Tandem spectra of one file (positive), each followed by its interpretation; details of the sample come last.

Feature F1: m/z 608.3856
87.044	14.1% [C4H7O2+],
89.060	100.0% [C4H9O2+],
131.070	4.3%,
133.086	68.8% [C6H13O3+],
177.112	17.9% [C8H17O4+],
221.139	3.3% [C10H21O5+],
591.359	5.5%
Annotation: Formula C26H54O14, ion [M+NH4]+. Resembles HO-PEG13-OH (C(COCCOCCOCCOCCOCCOCCOCCOCCOCCOCCO)OCCOCCO) but not peak for peak; possibly an isomer. Observed at 4.6 min.

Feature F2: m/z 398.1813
145.050	23.4% [C6H9O4+],
155.070	12.2% [C8H11O3+],
159.065	20.6% [C7H11O4+],
211.112	14.3% [C15H15O+],
215.107	13.5% [C14H15O2+],
227.107	12.1%,
229.123	16.8% [C15H17O2+],
239.107	12.8% [C16H15O2+],
243.102	11.9%,
243.138	12.4% [C16H19O2+],
253.123	13.8% [C17H17O2+],
255.138	13.2% [C17H19O2+],
257.118	20.3% [C16H17O3+],
271.133	27.0% [C17H19O3+],
275.128	14.4% [C16H19O4+],
285.113	14.0% [C17H17O4+],
289.144	19.4% [C17H21O4+],
299.128	37.0% [C18H19O4+ loss of CH9NO4],
299.164	12.8%,
301.144	12.2% [C18H21O4+ loss of CH7NO4],
303.123	18.3% [C17H19O5+ loss of C2H9NO3],
317.102	16.3% [C17H17O6+ loss of C2H11NO2],
317.139	56.5% [C18H21O5+ loss of CH7NO3],
327.123	21.5% [C19H19O5+ loss of H9NO3],
327.160	13.1%,
335.112	18.8% [C17H19O7+ loss of C2H9NO],
335.150	35.4% [C18H23O6+ loss of CH5NO2],
345.134	62.6% [C19H21O6+ loss of 2 H2O + NH3],
345.171	21.9%,
363.107	29.3%,
363.145	100.0% [C19H23O7+ loss of H2O + NH3],
363.181	16.4%,
380.172	12.3% [C19H26NO7+ loss of H2O],
381.117	20.4%,
381.156	66.9% [C19H25O8+ loss of NH3],
398.183	24.3% [C19H28NO8+ precursor]
Annotation: Composition C19H28NO8+; not identified further. Estimated probability 1.00. Observed at 4.6 min.

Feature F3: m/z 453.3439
83.086	2.2% [C6H11+],
89.060	1.3%,
100.112	26.6% [C6H14N+],
111.044	1.8% [C6H7O2+],
127.087	1.4% [C6H11N2O+],
128.071	2.9% [C6H10NO2+],
139.087	2.6% [C7H11N2O+],
140.071	1.1%,
182.154	8.1% [C11H20NO+],
209.165	29.8% [C12H21N2O+],
210.149	25.9% [C12H20NO2+],
226.192	10.3% [C12H24N3O+],
227.176	1.9% [C12H23N2O2+],
228.160	2.1% [C12H22NO3+],
308.270	1.3%,
326.280	5.4% [C18H36N3O2+],
335.245	1.4% [C18H31N4O2+],
336.228	9.3% [C18H30N3O3+],
417.323	1.3% [C24H41N4O2+ loss of 2 H2O],
435.333	32.8% [C24H43N4O3+ loss of H2O],
453.344	100.0% [C24H45N4O4+ precursor]
Annotation: Composition C24H45N4O4+; not identified further. Class: Lactams. Estimated probability 1.00. Observed at 4.7 min.

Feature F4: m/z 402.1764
173.096	15.7% [C12H13O+],
189.091	15.3% [C12H13O2+],
201.091	21.6% [C13H13O2+],
203.107	15.9% [C13H15O2+],
215.107	21.2% [C14H15O2+],
219.102	17.6% [C13H15O3+],
229.122	19.9% [C15H17O2+],
233.117	18.2% [C14H17O3+],
243.102	22.0% [C15H15O3+],
245.117	14.9% [C15H17O3+],
247.097	16.9%,
257.118	22.3% [C16H17O3+],
261.113	27.4% [C15H17O4+],
271.097	17.8% [C16H15O4+],
275.128	33.1% [C16H19O4+],
279.123	19.3% [C15H19O5+],
285.113	19.4% [C17H17O4+],
289.107	29.7% [C16H17O5+],
293.139	20.5% [C16H21O5+],
303.123	52.2% [C17H19O5+ loss of CH9NO4],
303.159	23.4%,
307.118	30.9% [C16H19O6+ loss of C2H9NO3],
321.097	20.2% [C16H17O7+ loss of C2H11NO2],
321.134	72.2% [C17H21O6+ loss of CH7NO3],
325.129	20.0% [C16H21O7+ loss of C2H7NO2],
331.118	34.7% [C18H19O6+ loss of H9NO3],
331.155	26.5%,
335.113	22.1% [C17H19O7+ loss of CH9NO2],
339.107	16.6% [C16H19O8+ loss of C2H9NO],
339.144	47.9% [C17H23O7+ loss of CH5NO2],
349.128	81.3% [C18H21O7+ loss of 2 H2O + NH3],
349.166	32.5%,
367.102	18.4%,
367.139	100.0% [C18H23O8+ loss of H2O + NH3],
367.177	22.1%,
385.150	38.1% [C18H25O9+ loss of NH3]
Annotation: C18H28NO9+; most likely C18H24O9 as [M+NH4]+. No structure assigned. Estimated probability 0.98. Observed at 4.7 min.

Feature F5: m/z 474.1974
87.044	6.1% [C4H7O2+],
89.060	12.4% [C4H9O2+],
103.039	52.1% [C4H7O3+],
103.075	7.3% [C5H11O2+],
117.055	100.0% [C5H9O3+],
127.075	10.4% [C7H11O2+],
133.086	9.1% [C6H13O3+],
147.065	5.4% [C6H11O4+],
161.081	11.2% [C7H13O4+],
315.122	3.4%,
329.138	3.2%,
333.133	3.3%,
343.117	3.2%,
357.133	3.7%,
361.128	4.0%,
375.143	5.5% [C20H23O7+ loss of CH9NO4],
379.141	3.5%,
393.154	5.7% [C20H25O8+ loss of CH7NO3],
403.133	5.1%,
421.149	8.6% [C21H25O9+ loss of 2 H2O + NH3],
439.163	6.8%
Annotation: C21H32NO11+; most likely C21H28O11 as [M+NH4]+. No structure assigned. Estimated probability 0.82. Observed at 4.7 min.

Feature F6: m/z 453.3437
83.086	2.6% [C6H11+],
100.112	30.5% [C6H14N+],
111.044	2.0% [C6H7O2+],
127.087	1.8% [C6H11N2O+],
128.071	2.9% [C6H10NO2+],
139.087	3.1% [C7H11N2O+],
140.071	1.5% [C7H10NO2+],
182.154	9.0% [C11H20NO+],
209.165	32.1% [C12H21N2O+],
210.149	29.2% [C12H20NO2+],
226.192	11.5% [C12H24N3O+],
227.175	2.1% [C12H23N2O2+],
228.160	2.6% [C12H22NO3+],
308.270	1.4% [C18H34N3O+],
326.280	6.4% [C18H36N3O2+],
335.244	1.7% [C18H31N4O2+],
336.228	10.2% [C18H30N3O3+],
417.323	1.7% [C24H41N4O2+ loss of 2 H2O],
435.333	34.1% [C24H43N4O3+ loss of H2O],
453.344	100.0% [C24H45N4O4+ precursor]
Annotation: Composition C24H45N4O4+; not identified further. Estimated probability 1.00. Observed at 4.6 min.

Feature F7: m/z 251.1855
81.070	5.9% [C6H9+],
83.049	15.9% [C5H7O+],
93.070	6.8% [C7H9+],
95.049	5.6% [C6H7O+],
99.080	7.3% [C6H11O+],
105.070	8.1% [C8H9+],
107.086	10.5% [C8H11+],
117.091	100.0% [C6H13O2+],
119.086	8.0% [C9H11+],
121.065	5.7% [C8H9O+],
121.101	6.1% [C9H13+],
123.080	5.8% [C8H11O+],
131.086	8.9% [C10H11+],
133.101	7.6% [C10H13+],
135.081	9.9% [C9H11O+],
145.101	12.5%,
147.081	5.6%,
149.023	6.0%,
149.096	12.0% [C10H13O+],
159.081	7.3%,
159.117	6.5%,
163.076	9.9%,
163.112	6.9% [C11H15O+ loss of CH12O4],
173.096	11.7%,
175.133	11.9% [C9H19O3+ loss of C3H8O2],
177.091	13.2%,
187.112	9.5%,
191.070	7.4%,
191.106	12.4%,
205.086	8.1%,
205.122	14.1%,
215.107	6.0%,
233.079	6.2%,
233.115	16.4%,
233.155	7.4%,
251.183	28.6% [C12H27O5+ precursor]
Annotation: C12H27O5+; most likely C12H26O5 as [M+H]+. No structure assigned. Class: Organooxygen compounds. Estimated probability 0.98. Observed at 4.8 min.

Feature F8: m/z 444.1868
89.060	19.3% [C4H9O2+],
95.049	17.8% [C6H7O+],
99.044	40.9% [C5H7O2+],
109.065	18.3% [C7H9O+],
117.055	24.9% [C5H9O3+],
215.107	17.0% [C14H15O2+],
229.123	17.5% [C15H17O2+],
243.102	18.5% [C15H15O3+],
257.118	22.1%,
271.133	19.9% [C17H19O3+],
275.128	18.4% [C16H19O4+],
285.113	29.0% [C17H17O4+],
299.128	29.6% [C18H19O4+],
301.144	17.0% [C18H21O4+],
303.123	30.1% [C17H19O5+],
313.107	19.0% [C18H17O5+],
317.139	38.0% [C18H21O5+],
321.134	17.6% [C17H21O6+],
327.123	25.4% [C19H19O5+],
331.118	32.2% [C18H19O6+],
335.149	19.2% [C18H23O6+],
345.134	55.9% [C19H21O6+ loss of CH9NO4],
345.171	24.1%,
349.129	34.9% [C18H21O7+ loss of C2H9NO3],
363.107	17.1% [C18H19O8+ loss of C2H11NO2],
363.144	72.0% [C19H23O7+ loss of CH7NO3],
367.140	17.9% [C18H23O8+ loss of C2H7NO2],
373.128	36.2% [C20H21O7+ loss of H9NO3],
373.166	25.7%,
377.124	17.3% [C19H21O8+ loss of CH9NO2],
381.155	36.5% [C19H25O8+ loss of CH5NO2],
391.139	82.6% [C20H23O8+ loss of 2 H2O + NH3],
391.178	30.1%,
395.135	18.8% [C19H23O9+ loss of CH7NO],
409.149	100.0% [C20H25O9+ loss of H2O + NH3],
427.163	32.4%
Annotation: C20H30NO10+; most likely C20H26O10 as [M+NH4]+. No structure assigned. Estimated probability 0.98. Observed at 4.8 min.

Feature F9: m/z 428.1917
215.107	19.0% [C14H15O2+],
227.107	18.6% [C15H15O2+],
229.122	16.9% [C15H17O2+],
241.123	19.7%,
245.117	17.1% [C15H17O3+],
255.102	17.3%,
255.138	18.2% [C17H19O2+],
257.118	20.2%,
269.118	22.5% [C17H17O3+],
273.113	21.2%,
283.133	27.3% [C18H19O3+],
285.149	17.0% [C18H21O3+],
287.128	29.8% [C17H19O4+],
297.113	15.5% [C18H17O4+],
301.108	25.4% [C17H17O5+],
301.144	36.5% [C18H21O4+],
305.139	15.8% [C17H21O5+],
311.128	24.5% [C19H19O4+],
315.123	25.6% [C18H19O5+],
319.118	17.5% [C17H19O6+],
319.155	15.4% [C18H23O5+],
329.102	17.4% [C18H17O6+ loss of C2H13NO3],
329.139	58.3% [C19H21O5+ loss of CH9NO4],
333.134	27.8% [C18H21O6+ loss of C2H9NO3],
347.112	31.9% [C18H19O7+ loss of C2H11NO2],
347.150	64.4% [C19H23O6+ loss of CH7NO3],
351.145	19.6% [C18H23O7+ loss of C2H7NO2],
357.134	39.3% [C20H21O6+ loss of H9NO3],
365.123	28.3% [C18H21O8+ loss of C2H9NO],
365.160	33.8% [C19H25O7+ loss of CH5NO2],
375.106	23.6%,
375.145	80.8% [C20H23O7+ loss of 2 H2O + NH3],
393.116	46.3%,
393.155	100.0% [C20H25O8+ loss of H2O + NH3],
411.126	23.4%,
411.166	43.1% [C20H27O9+ loss of NH3]
Annotation: C20H30NO9+; most likely C20H26O9 as [M+NH4]+. No structure assigned. Estimated probability 0.99. Observed at 4.7 min.

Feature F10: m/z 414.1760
89.060	13.5% [C4H9O2+],
99.044	19.8% [C5H7O2+],
115.075	25.0% [C6H11O2+],
215.107	15.7% [C14H15O2+],
227.107	15.8% [C15H15O2+],
229.122	14.3% [C15H17O2+],
241.123	15.2% [C16H17O2+],
243.138	13.7% [C16H19O2+],
245.117	18.9% [C15H17O3+],
255.102	13.6% [C16H15O3+],
259.133	15.0% [C16H19O3+],
269.118	20.9% [C17H17O3+],
271.133	16.8% [C17H19O3+],
273.113	26.1% [C16H17O4+],
287.128	31.7% [C17H19O4+],
289.144	14.5% [C17H21O4+],
291.123	13.8% [C16H19O5+],
297.113	15.1% [C18H17O4+],
297.149	14.8%,
301.108	22.7% [C17H17O5+],
305.139	18.8% [C17H21O5+],
315.123	42.2% [C18H19O5+ loss of CH9NO4],
315.160	24.1%,
319.118	21.7% [C17H19O6+ loss of C2H9NO3],
333.134	65.2% [C18H21O6+ loss of CH7NO3],
333.171	23.4%,
337.129	18.2% [C17H21O7+ loss of C2H7NO2],
343.118	26.9% [C19H19O6+ loss of H9NO3],
343.155	25.1%,
351.145	39.7% [C18H23O7+ loss of CH5NO2],
361.128	63.4% [C19H21O7+ loss of 2 H2O + NH3],
361.166	38.6%,
379.101	14.2%,
379.139	100.0% [C19H23O8+ loss of H2O + NH3],
379.178	30.8%,
397.150	50.0% [C19H25O9+ loss of NH3]
Annotation: C19H28NO9+; most likely C19H24O9 as [M+NH4]+. No structure assigned. Estimated probability 0.99. Observed at 4.6 min.

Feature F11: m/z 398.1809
157.102	11.2% [C12H13+],
215.107	12.7% [C14H15O2+],
229.123	19.1% [C15H17O2+],
243.102	12.5%,
243.138	15.9% [C16H19O2+],
253.123	12.2% [C17H17O2+],
255.138	14.5% [C17H19O2+],
257.118	20.8% [C16H17O3+],
271.133	27.7% [C17H19O3+],
273.149	12.8% [C17H21O3+],
275.128	16.2% [C16H19O4+],
285.113	14.1% [C17H17O4+],
289.108	13.1% [C16H17O5+],
289.144	24.5% [C17H21O4+],
299.128	40.6% [C18H19O4+ loss of CH9NO4],
299.164	14.8%,
301.144	11.1% [C18H21O4+ loss of CH7NO4],
303.123	17.8% [C17H19O5+ loss of C2H9NO3],
317.102	18.7% [C17H17O6+ loss of C2H11NO2],
317.139	57.1% [C18H21O5+ loss of CH7NO3],
317.175	11.8%,
321.134	13.2% [C17H21O6+ loss of C2H7NO2],
327.123	21.4% [C19H19O5+ loss of H9NO3],
327.160	12.6%,
335.112	20.8% [C17H19O7+ loss of C2H9NO],
335.149	39.2% [C18H23O6+ loss of CH5NO2],
345.134	69.2% [C19H21O6+ loss of 2 H2O + NH3],
345.171	20.7%,
363.107	28.1%,
363.145	100.0% [C19H23O7+ loss of H2O + NH3],
363.181	19.3%,
380.128	11.3%,
380.176	11.9%,
381.117	18.1%,
381.155	75.1% [C19H25O8+ loss of NH3],
398.184	16.8% [C19H28NO8+ precursor]
Annotation: C19H28NO8+; most likely C19H24O8 as [M+NH4]+. No structure assigned. Estimated probability 0.97. Observed at 4.7 min.

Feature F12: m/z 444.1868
127.075	21.8% [C7H11O2+],
141.055	24.3% [C7H9O3+],
215.107	16.3% [C14H15O2+],
227.107	16.2% [C15H15O2+],
229.123	17.0% [C15H17O2+],
243.102	18.3% [C15H15O3+],
257.118	20.4%,
271.133	19.5% [C17H19O3+],
285.112	28.1% [C17H17O4+],
289.108	16.8%,
299.128	30.8% [C18H19O4+],
301.144	16.4% [C18H21O4+],
303.123	33.3% [C17H19O5+],
313.107	19.1% [C18H17O5+],
317.103	18.2% [C17H17O6+],
317.139	34.9% [C18H21O5+],
327.123	31.5% [C19H19O5+],
331.118	32.3% [C18H19O6+],
335.150	17.6% [C18H23O6+],
345.134	60.3% [C19H21O6+ loss of CH9NO4],
345.171	18.7%,
349.129	32.1% [C18H21O7+ loss of C2H9NO3],
359.113	15.4% [C19H19O7+ loss of CH11NO3],
363.107	23.3% [C18H19O8+ loss of C2H11NO2],
363.145	70.5% [C19H23O7+ loss of CH7NO3],
367.139	18.1% [C18H23O8+ loss of C2H7NO2],
373.128	40.1% [C20H21O7+ loss of H9NO3],
373.167	22.9%,
377.124	19.5% [C19H21O8+ loss of CH9NO2],
381.117	17.4% [C18H21O9+ loss of C2H9NO],
381.155	29.3% [C19H25O8+ loss of CH5NO2],
391.139	85.3% [C20H23O8+ loss of 2 H2O + NH3],
391.178	25.4%,
409.112	17.0%,
409.151	100.0% [C20H25O9+ loss of H2O + NH3],
427.163	31.3%
Annotation: C20H30NO10+; most likely C20H26O10 as [M+NH4]+. No structure assigned. Estimated probability 0.98. Observed at 4.6 min.

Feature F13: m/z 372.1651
89.060	73.9% [C4H9O2+],
101.060	12.5% [C5H9O2+],
133.086	46.0% [C6H13O3+],
187.112	12.3% [C13H15O+],
189.091	12.8% [C12H13O2+],
203.107	20.2% [C13H15O2+],
213.091	11.8% [C14H13O2+],
215.107	11.1% [C14H15O2+],
217.087	11.6%,
217.122	17.4% [C14H17O2+],
227.107	12.8% [C15H15O2+],
229.123	14.6% [C15H17O2+],
231.102	21.2% [C14H15O3+],
245.118	30.5% [C15H17O3+],
245.154	11.3% [C16H21O2+],
247.133	13.4% [C15H19O3+],
249.112	15.0% [C14H17O4+],
259.097	19.7% [C15H15O4+],
263.128	24.1% [C15H19O4+],
273.113	34.7% [C16H17O4+ loss of CH9NO4],
273.148	22.1%,
275.128	11.2% [C16H19O4+ loss of CH7NO4],
277.107	23.7% [C15H17O5+ loss of C2H9NO3],
291.123	59.7% [C16H19O5+ loss of CH7NO3],
291.159	18.5%,
295.118	13.1% [C15H19O6+ loss of C2H7NO2],
301.107	18.9% [C17H17O5+ loss of H9NO3],
301.144	20.5%,
305.102	11.2% [C16H17O6+ loss of CH9NO2],
309.134	44.7% [C16H21O6+ loss of CH5NO2],
319.118	58.8% [C17H19O6+ loss of 2 H2O + NH3],
319.154	38.7%,
323.113	12.1% [C16H19O7+ loss of CH7NO],
337.128	100.0% [C17H21O7+ loss of H2O + NH3],
337.165	34.2%,
355.139	48.4% [C17H23O8+ loss of NH3]
Annotation: C17H26NO8+; most likely C17H22O8 as [M+NH4]+. No structure assigned. Estimated probability 0.99. Observed at 4.7 min.

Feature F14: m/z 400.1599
203.107	17.0% [C13H15O2+],
215.107	21.4% [C14H15O2+],
227.107	17.0% [C15H15O2+],
229.123	19.7% [C15H17O2+],
231.102	25.6% [C14H15O3+],
241.123	20.1% [C16H17O2+],
245.117	23.3% [C15H17O3+],
255.139	20.0% [C17H19O2+],
257.118	17.6% [C16H17O3+],
259.098	22.4%,
259.134	23.4% [C16H19O3+],
273.114	32.9% [C16H17O4+],
273.150	24.0% [C17H21O3+],
275.129	16.6% [C16H19O4+],
277.109	18.3%,
283.134	22.1%,
287.093	17.4% [C16H15O5+],
287.129	25.8% [C17H19O4+],
291.124	29.4% [C16H19O5+],
301.108	34.9% [C17H17O5+ loss of CH9NO4],
301.145	51.5%,
305.103	25.6% [C16H17O6+ loss of C2H9NO3],
305.140	24.5% [C17H21O5+ loss of CH5NO4],
319.119	71.0% [C17H19O6+ loss of CH7NO3],
319.156	53.3%,
323.114	17.7% [C16H19O7+ loss of C2H7NO2],
329.103	16.8% [C18H17O6+ loss of H9NO3],
329.140	40.0%,
337.130	57.8% [C17H21O7+ loss of CH5NO2],
337.166	23.7%,
347.113	53.1% [C18H19O7+ loss of 2 H2O + NH3],
347.151	80.2%,
365.124	100.0% [C18H21O8+ loss of H2O + NH3],
365.162	90.4%,
383.135	51.3% [C18H23O9+ loss of NH3],
383.173	34.5%
Annotation: C18H26NO9+; most likely C18H22O9 as [M+NH4]+. No structure assigned. Estimated probability 0.99. Observed at 4.7 min.

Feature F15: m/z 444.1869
201.091	15.2% [C13H13O2+],
215.107	16.4% [C14H15O2+],
229.123	18.5% [C15H17O2+],
231.102	15.3% [C14H15O3+],
243.102	16.7% [C15H15O3+],
245.117	15.8% [C15H17O3+],
257.118	22.8%,
261.113	16.2% [C15H17O4+],
271.133	19.4% [C17H19O3+],
275.128	16.5% [C16H19O4+],
285.113	25.8% [C17H17O4+],
289.108	18.2%,
289.144	16.2% [C17H21O4+],
299.128	27.7% [C18H19O4+],
303.123	28.3% [C17H19O5+],
313.108	17.1% [C18H17O5+],
317.139	33.5% [C18H21O5+],
321.134	16.6% [C17H21O6+],
327.123	28.2% [C19H19O5+],
331.118	31.6% [C18H19O6+],
335.149	16.1% [C18H23O6+],
345.134	59.3% [C19H21O6+ loss of CH9NO4],
345.171	20.1%,
349.129	32.7% [C18H21O7+ loss of C2H9NO3],
363.107	18.7% [C18H19O8+ loss of C2H11NO2],
363.144	61.6% [C19H23O7+ loss of CH7NO3],
367.139	17.5% [C18H23O8+ loss of C2H7NO2],
373.128	39.4% [C20H21O7+ loss of H9NO3],
373.167	20.8%,
377.122	16.2% [C19H21O8+ loss of CH9NO2],
381.117	14.5%,
381.155	32.7% [C19H25O8+ loss of CH5NO2],
391.139	78.9% [C20H23O8+ loss of 2 H2O + NH3],
391.178	25.9%,
409.150	100.0% [C20H25O9+ loss of H2O + NH3],
427.163	31.9%
Annotation: C20H30NO10+; most likely C20H26O10 as [M+NH4]+. No structure assigned. Estimated probability 0.98. Observed at 4.7 min.

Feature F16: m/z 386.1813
89.060	22.3% [C4H9O2+],
100.112	18.7%,
111.044	11.5% [C6H7O2+],
128.071	14.7%,
133.086	10.3% [C6H13O3+],
182.154	23.0% [C11H20NO+],
210.149	100.0% [C12H20NO2+],
217.123	10.5% [C14H17O2+],
227.175	9.9%,
228.160	10.2% [C12H22NO3+],
231.102	10.7%,
241.123	9.8% [C16H17O2+],
242.176	17.9% [C13H24NO3+],
245.118	14.3% [C15H17O3+],
250.155	21.4%,
259.133	16.1% [C16H19O3+],
259.202	13.1%,
273.113	12.8% [C16H17O4+],
277.144	11.1% [C16H21O4+],
287.128	26.5% [C17H19O4+ loss of CH9NO4],
291.123	18.0% [C16H19O5+ loss of C2H9NO3],
305.102	13.3% [C16H17O6+ loss of C2H11NO2],
305.139	36.2% [C17H21O5+ loss of CH7NO3],
315.123	15.6% [C18H19O5+ loss of H9NO3],
323.113	13.4% [C16H19O7+ loss of C2H9NO],
323.150	21.0% [C17H23O6+ loss of CH5NO2],
333.134	41.2% [C18H21O6+ loss of 2 H2O + NH3],
333.171	13.0%,
337.212	20.3%,
351.107	17.7%,
351.144	64.8% [C18H23O7+ loss of H2O + NH3],
351.181	10.7%,
369.117	11.4%,
369.155	27.6% [C18H25O8+ loss of NH3],
369.240	24.3%,
386.176	12.2%
Annotation: Composition C18H28NO8+; not identified further. Estimated probability 1.00. Observed at 4.7 min.

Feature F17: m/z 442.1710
227.108	18.2% [C15H15O2+],
241.123	17.0% [C16H17O2+],
253.123	16.4% [C17H17O2+],
269.118	22.8% [C17H17O3+],
271.133	18.0% [C17H19O3+],
273.113	17.7% [C16H17O4+],
283.133	22.1% [C18H19O3+],
287.128	27.8% [C17H19O4+],
297.112	20.6% [C18H17O4+],
297.149	21.7% [C19H21O3+],
301.108	25.0% [C17H17O5+],
301.144	22.3% [C18H21O4+],
315.123	36.1% [C18H19O5+],
315.160	24.0% [C19H23O4+],
319.119	17.1% [C17H19O6+],
325.144	22.2%,
329.102	21.6% [C18H17O6+],
329.139	20.6% [C19H21O5+],
333.134	30.6% [C18H21O6+],
343.118	36.1% [C19H19O6+ loss of CH9NO4],
343.155	46.9%,
347.113	27.4% [C18H19O7+ loss of C2H9NO3],
347.150	22.0% [C19H23O6+ loss of CH5NO4],
361.128	62.5% [C19H21O7+ loss of CH7NO3],
361.166	38.6%,
365.124	18.6% [C18H21O8+ loss of C2H7NO2],
371.112	16.3%,
371.150	33.9%,
379.139	45.3% [C19H23O8+ loss of CH5NO2],
379.177	16.5%,
389.122	55.7% [C20H21O8+ loss of 2 H2O + NH3],
389.161	62.6%,
407.133	100.0% [C20H23O9+ loss of H2O + NH3],
407.173	60.3%,
425.136	47.2%,
425.188	19.5%
Annotation: C20H28NO10+; most likely C20H24O10 as [M+NH4]+. No structure assigned. Estimated probability 0.93. Observed at 4.7 min.

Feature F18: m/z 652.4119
87.044	15.5% [C4H7O2+],
89.060	100.0% [C4H9O2+],
131.070	4.9% [C6H11O3+],
133.086	65.3% [C6H13O3+],
177.112	17.3% [C8H17O4+],
635.386	4.0% [C28H59O15+ loss of NH3]
Annotation: Level 3: C28H58O15 | [M+NH4]+ | HO-PEG14-OH or isomer | OCCOCCOCCOCCOCCOCCOCCOCCOCCOCCOCCOCCOCCOCCO. Observed at 4.7 min.

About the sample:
Source given for the study: environmental samples
Mass spectrometer: Q Exactive
Preparation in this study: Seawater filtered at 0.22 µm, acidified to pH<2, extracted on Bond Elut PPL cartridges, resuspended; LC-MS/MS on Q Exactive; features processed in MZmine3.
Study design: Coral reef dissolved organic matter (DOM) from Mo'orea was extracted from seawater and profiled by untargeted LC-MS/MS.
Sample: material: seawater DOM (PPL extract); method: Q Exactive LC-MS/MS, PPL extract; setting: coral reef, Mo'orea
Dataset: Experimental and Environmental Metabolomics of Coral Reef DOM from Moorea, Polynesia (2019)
